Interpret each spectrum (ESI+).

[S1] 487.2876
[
Mz:86.0966; intensity:375; ann:C5H12N+
Mz:133.0601; intensity:650; ann:C4H9N2O3+
Mz:134.0632; intensity:51
Mz:143.1172; intensity:751; ann:C7H15N2O+
Mz:144.1209; intensity:48
Mz:157.1325; intensity:1000; ann:C8H17N2O+
Mz:158.1344; intensity:67
Mz:171.1117; intensity:171; ann:C8H15N2O2+
Mz:185.1271; intensity:647; ann:C9H17N2O2+
Mz:186.1311; intensity:117
Mz:229.1201; intensity:42
Mz:242.1490; intensity:903; ann:C11H20N3O3+
Mz:243.1522; intensity:142
Mz:246.1449; intensity:113; ann:C10H20N3O4+
Mz:286.1397; intensity:33
Mz:303.1637; intensity:72
Mz:313.1509; intensity:35
Mz:327.2397; intensity:202; ann:C16H31N4O3+
Mz:328.2377; intensity:41; ann:C20H30N3O+
Mz:355.2346; intensity:54; ann:C17H31N4O4+
Mz:416.2545; intensity:38
Mz:426.2330; intensity:53; ann:C19H32N5O6+ (loss of C2H7NO)
]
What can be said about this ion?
Ion C21H39N6O7+, likely [M+H]+ of C21H38N6O7; structure open. (p = 0.95). RT 3.1 min.

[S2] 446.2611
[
Mz:86.0965; intensity:254; ann:C5H12N+
Mz:128.1051; intensity:24
Mz:133.0600; intensity:241; ann:C4H9N2O3+
Mz:173.1274; intensity:1000; ann:C8H17N2O2+
Mz:174.1311; intensity:95
Mz:199.1781; intensity:36
Mz:201.1225; intensity:333; ann:C9H17N2O3+
Mz:202.1259; intensity:39
Mz:227.1737; intensity:23
Mz:229.1166; intensity:89; ann:C10H17N2O4+
Mz:243.0639; intensity:35
Mz:246.1430; intensity:168; ann:C10H20N3O4+
Mz:247.1465; intensity:34
Mz:314.2088; intensity:24
]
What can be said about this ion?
Ion C19H36N5O7+, likely [M+H]+ of C19H35N5O7; structure open. (p = 1.00). RT 3.1 min.

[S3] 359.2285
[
Mz:72.0819; intensity:118; ann:C4H10N+
Mz:86.0973; intensity:79; ann:C5H12N+
Mz:129.1017; intensity:1000; ann:C6H13N2O+
Mz:130.1043; intensity:47
Mz:132.1013; intensity:349; ann:C6H14NO2+
Mz:133.1012; intensity:25
Mz:143.1184; intensity:26
Mz:157.0960; intensity:317; ann:C7H13N2O2+
Mz:157.1332; intensity:76; ann:C8H17N2O+
Mz:158.1008; intensity:27
Mz:171.1119; intensity:20
Mz:203.1384; intensity:141; ann:C9H19N2O3+
Mz:228.1329; intensity:27
Mz:312.1922; intensity:26
]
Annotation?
Ion C16H31N4O5+, likely [M+H]+ of C16H30N4O5; structure open. (p = 0.95). RT 3.3 min.
Possible structures for C16H30N4O5 [M+H]+ (probability): CCC(C)C(NC(=O)C(C)NC(=O)C(NC(=O)CN)C(C)C)C(=O)O (in silico), p=0.13; other, p=0.87

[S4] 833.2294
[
Mz:255.0644; intensity:1000; ann:C15H11O4+
Mz:256.0678; intensity:162
Mz:417.1180; intensity:195
Mz:418.1218; intensity:47
]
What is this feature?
Ion formula C42H41O18+; adduct and structure open. (p = 0.96). RT 3.5 min.
Possible structures for C21H20O9 [2M+H]+ (probability): Daidzin, O=c1c(-c2ccc(O)cc2)coc2cc(OC3OC(CO)C(O)C(O)C3O)ccc12, p=0.30; O=c1cc(-c2ccccc2)oc2cc(OC3OC(CO)C(O)C(O)C3O)cc(O)c12, p=0.11; Toringin, O=c1cc(-c2ccccc2)oc2cc(O)cc(OC3OC(CO)C(O)C(O)C3O)c12, p=0.03; O=c1cc(-c2ccc(OC3OC(CO)C(O)C(O)C3O)c(O)c2)oc2ccccc12, p=0.03; other, p=0.53

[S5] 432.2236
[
Mz:72.0830; intensity:29
Mz:120.0796; intensity:34
Mz:129.1016; intensity:543; ann:C6H13N2O+
Mz:130.1038; intensity:48
Mz:132.0784; intensity:37
Mz:146.0578; intensity:79
Mz:147.0701; intensity:23
Mz:157.0967; intensity:237; ann:C7H13N2O2+
Mz:158.1006; intensity:42
Mz:159.0888; intensity:103
Mz:160.0964; intensity:30
Mz:188.0700; intensity:1000; ann:C11H10NO2+
Mz:189.0744; intensity:140
Mz:205.0960; intensity:397; ann:C11H13N2O2+
Mz:206.0995; intensity:30
Mz:228.1373; intensity:32
Mz:230.1283; intensity:34
Mz:271.0623; intensity:32
Mz:273.0735; intensity:65; ann:C15H13O5+
Mz:274.0812; intensity:26
Mz:276.1320; intensity:126
Mz:277.1401; intensity:52; ann:C16H21O4+
]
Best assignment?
Ion C21H30N5O5+, likely [M+H]+ of C21H29N5O5; structure open. (p = 0.99). RT 3.6 min.
Possible structures for C21H29N5O5 [M+H]+ (probability): CC(NC(=O)C(NC(=O)CN)C(C)C)C(=O)NC(Cc1c[nH]c2ccccc12)C(=O)O (in silico), p=0.21; other, p=0.79

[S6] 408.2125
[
Mz:84.0443; intensity:69; ann:C4H6NO+
Mz:86.0970; intensity:51; ann:C5H12N+
Mz:102.0552; intensity:104; ann:C4H8NO2+
Mz:120.0804; intensity:1000; ann:C8H10N+
Mz:121.0840; intensity:86
Mz:132.1017; intensity:69; ann:C6H14NO2+
Mz:136.0741; intensity:45; ann:C8H10NO+
Mz:186.0903; intensity:231; ann:C12H12NO+
Mz:204.1000; intensity:110; ann:C12H14NO2+
Mz:231.1117; intensity:442; ann:C13H15N2O2+
Mz:232.1003; intensity:32
Mz:249.1223; intensity:543; ann:C13H17N2O3+
Mz:250.1245; intensity:61
Mz:277.1183; intensity:41; ann:C14H17N2O4+
Mz:279.1710; intensity:66; ann:C15H23N2O3+
]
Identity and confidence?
Ion C20H30N3O6+, likely [M+H]+ of C20H29N3O6; structure open. (p = 0.96). RT 3.8 min.
Possible structures for C20H29N3O6 [M+H]+ (probability): Glu-Phe-Leu, CC(C)CC(NC(=O)C(Cc1ccccc1)NC(=O)C(N)CCC(=O)O)C(=O)O, p=0.46; Glu-Phe-Ile, CCC(C)C(NC(=O)C(Cc1ccccc1)NC(=O)C(N)CCC(=O)O)C(=O)O, p=0.13; other, p=0.41

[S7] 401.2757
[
Mz:72.0818; intensity:148; ann:C4H10N+
Mz:86.0968; intensity:678; ann:C5H12N+
Mz:87.0995; intensity:43
Mz:120.0805; intensity:42; ann:C8H10N+
Mz:131.0028; intensity:41
Mz:132.0995; intensity:146
Mz:143.1177; intensity:240; ann:C7H15N2O+
Mz:157.0991; intensity:83; ann:C12H13+
Mz:171.1174; intensity:50; ann:C13H15+
Mz:185.1635; intensity:1000; ann:C10H21N2O+
Mz:186.1666; intensity:66
Mz:189.1219; intensity:429; ann:C8H17N2O3+
Mz:213.1586; intensity:172; ann:C11H21N2O2+
Mz:270.1805; intensity:129; ann:C13H24N3O3+
Mz:288.1903; intensity:79; ann:C13H26N3O4+
Mz:298.1749; intensity:96; ann:C14H24N3O4+
Mz:299.1765; intensity:41
]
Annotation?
Ion C19H37N4O5+, likely [M+H]+ of C19H36N4O5; structure open. Class: Polypeptides. (p = 0.94). RT 3.8 min.

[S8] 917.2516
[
Mz:255.0646; intensity:1000; ann:C15H11O4+
Mz:256.0677; intensity:153
Mz:397.1871; intensity:35
Mz:459.1282; intensity:211
Mz:460.1319; intensity:55
]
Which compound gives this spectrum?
Ion formula C46H45O20+; adduct and structure open. (p = 0.95). RT 4.2 min.

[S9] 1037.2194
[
Mz:271.0587; intensity:1000; ann:C15H11O5+
Mz:272.0623; intensity:164
Mz:273.0671; intensity:37
Mz:519.1132; intensity:468
Mz:520.1159; intensity:124
Mz:521.1165; intensity:28
]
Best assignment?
Ion formula C48H45O26+; adduct and structure open. (p = 0.96). RT 4.2 min.
Possible structures for C24H22O13 [2M+H]+ (probability): O=C(O)CC(=O)OCC1OC(Oc2cc(O)c3c(=O)cc(-c4ccc(O)cc4)oc3c2)C(O)C(O)C1O, p=0.10; Malonylgenistin, O=C(O)CC(=O)OCC1OC(Oc2cc(O)c3c(=O)c(-c4ccc(O)cc4)coc3c2)C(O)C(O)C1O, p=0.05; other, p=0.85

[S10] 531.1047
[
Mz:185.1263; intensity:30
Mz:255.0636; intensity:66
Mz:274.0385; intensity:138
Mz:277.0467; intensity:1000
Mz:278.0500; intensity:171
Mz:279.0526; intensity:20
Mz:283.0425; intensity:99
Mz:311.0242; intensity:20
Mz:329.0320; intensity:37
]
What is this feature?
Ion formula C30H20NaO8+; adduct and structure open. (p = 0.99). RT 4.4 min.

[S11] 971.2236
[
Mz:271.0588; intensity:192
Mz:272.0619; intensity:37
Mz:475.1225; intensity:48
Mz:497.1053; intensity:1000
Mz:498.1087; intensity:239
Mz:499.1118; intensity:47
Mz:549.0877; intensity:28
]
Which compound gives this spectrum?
Ion formula C46H44NaO22+; adduct and structure open. (p = 0.98). RT 4.5 min.

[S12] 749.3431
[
Mz:129.1015; intensity:67; ann:C6H13N2O+
Mz:130.0655; intensity:67; ann:C9H8N+
Mz:132.0791; intensity:68; ann:C9H10N+
Mz:157.0972; intensity:146; ann:C7H13N2O2+
Mz:159.0912; intensity:1000; ann:C10H11N2+
Mz:160.0934; intensity:129
Mz:228.1339; intensity:213; ann:C10H18N3O3+
Mz:230.1284; intensity:155; ann:C13H16N3O+
Mz:258.1219; intensity:100
Mz:319.1096; intensity:215
Mz:320.1103; intensity:69
Mz:336.1359; intensity:200
Mz:345.1709; intensity:147
Mz:369.1902; intensity:119
Mz:373.1665; intensity:76
Mz:386.2192; intensity:208
Mz:387.2223; intensity:59
Mz:414.2113; intensity:239
Mz:415.2155; intensity:73
Mz:471.2337; intensity:67
Mz:572.2935; intensity:94
Mz:600.2952; intensity:113
]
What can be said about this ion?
Ion C37H49N8O7S+, likely [M+H]+ of C37H48N8O7S; structure open. (p = 0.97). RT 4.7 min.

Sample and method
Source given for the study: food metagenome
Mass spectrometer: maXis
Sample metadata: material: PowerBar; setting: solid material, frozen; food category: food_source_complex; method: C18 reverse phase UHPLC, ESI positive, Bruker maXis impact HD; extract: ethanol-water (19:1)
Project: GFOP - Food - Beverage - Data set 1
Keywords: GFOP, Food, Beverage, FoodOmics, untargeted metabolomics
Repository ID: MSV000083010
